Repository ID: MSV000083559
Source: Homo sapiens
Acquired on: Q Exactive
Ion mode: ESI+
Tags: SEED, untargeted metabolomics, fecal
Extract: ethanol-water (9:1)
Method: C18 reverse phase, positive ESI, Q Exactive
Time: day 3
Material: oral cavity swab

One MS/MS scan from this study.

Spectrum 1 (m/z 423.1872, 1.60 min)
143.081 (1.000) <C6H11N2O2+>; 115.087 (0.960) <C5H11N2O+>; 281.113 (0.866) <C13H17N2O5+>; 166.086 (0.787) <C9H12NO2+>; 139.039 (0.746) <C7H7O3+>; 120.081 (0.554) <C8H10N+>; 258.108 (0.488) <C10H16N3O5+>; 123.044 (0.458) <C7H7O2+>; 235.108 (0.316) <C12H15N2O3+>; 291.086 (0.282) <C15H15O6+>

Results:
1 (423.1872): C19H27N4O7+; most likely C19H26N4O7 as [M+H]+. No structure assigned.
Structure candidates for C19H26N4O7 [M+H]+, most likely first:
- 0.25 CC(N)C(=O)NC(C)C(=O)NC(CC(=O)O)C(=O)NC(Cc1ccccc1)C(=O)O (in silico)
- 0.75 none of these
